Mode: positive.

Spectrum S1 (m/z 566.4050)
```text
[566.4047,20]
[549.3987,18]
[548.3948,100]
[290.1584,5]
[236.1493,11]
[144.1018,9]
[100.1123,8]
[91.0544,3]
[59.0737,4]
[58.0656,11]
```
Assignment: C32H56NO7+; most likely C32H55NO7 as [M+H]+. No structure assigned. Observed at 235 s.
Peak formulas, by exact mass: 58.0656: C3H8N+ | 100.1123: C6H14N+ | 144.1018: C7H14NO2+ | 236.1493: C10H22NO5+ | 290.1584: C13H24NO6+ | 548.3948: C32H54NO6+ loss of H2O | 566.4047: C32H56NO7+ precursor

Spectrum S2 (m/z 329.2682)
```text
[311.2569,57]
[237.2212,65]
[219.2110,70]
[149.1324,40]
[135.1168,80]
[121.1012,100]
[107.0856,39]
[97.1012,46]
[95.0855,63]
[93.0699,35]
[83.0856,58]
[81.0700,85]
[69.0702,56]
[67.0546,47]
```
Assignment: Composition C19H37O4+; not identified further. Class: Glycerolipids. Observed at 236 s.
Peak formulas, by exact mass: 67.0546: C5H7+ | 69.0702: C5H9+ | 81.0700: C6H9+ | 83.0856: C6H11+ | 93.0699: C7H9+ | 95.0855: C7H11+ | 97.1012: C7H13+ | 107.0856: C8H11+ | 121.1012: C9H13+ | 135.1168: C10H15+ | 149.1324: C11H17+ | 219.2110: C16H27+ | 237.2212: C16H29O+ loss of C3H8O3 | 311.2569: C19H35O3+ loss of H2O

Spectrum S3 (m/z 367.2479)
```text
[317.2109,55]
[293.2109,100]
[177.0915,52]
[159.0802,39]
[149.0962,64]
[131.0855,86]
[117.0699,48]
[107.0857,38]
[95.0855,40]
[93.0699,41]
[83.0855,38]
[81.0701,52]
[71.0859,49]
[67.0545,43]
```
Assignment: C21H35O5+; most likely C21H34O5 as [M+H]+. No structure assigned. Observed at 234 s.
Peak formulas, by exact mass: 67.0545: C5H7+ | 71.0859: C5H11+ | 81.0701: C6H9+ | 83.0855: C6H11+ | 93.0699: C7H9+ | 95.0855: C7H11+ | 107.0857: C8H11+ | 117.0699: C9H9+ | 131.0855: C10H11+ | 149.0962: C10H13O+ | 159.0802: C11H11O+ | 177.0915: C11H13O2+ | 293.2109: C18H29O3+ loss of C3H6O2 | 317.2109: C20H29O3+ loss of CH6O2

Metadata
Source given for the study: environmental samples
Acquired on: Q Exactive
Preparation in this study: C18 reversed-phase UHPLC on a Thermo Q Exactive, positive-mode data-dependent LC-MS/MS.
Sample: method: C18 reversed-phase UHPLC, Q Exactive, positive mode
Study: EMP 500 Metabolomics
Keywords: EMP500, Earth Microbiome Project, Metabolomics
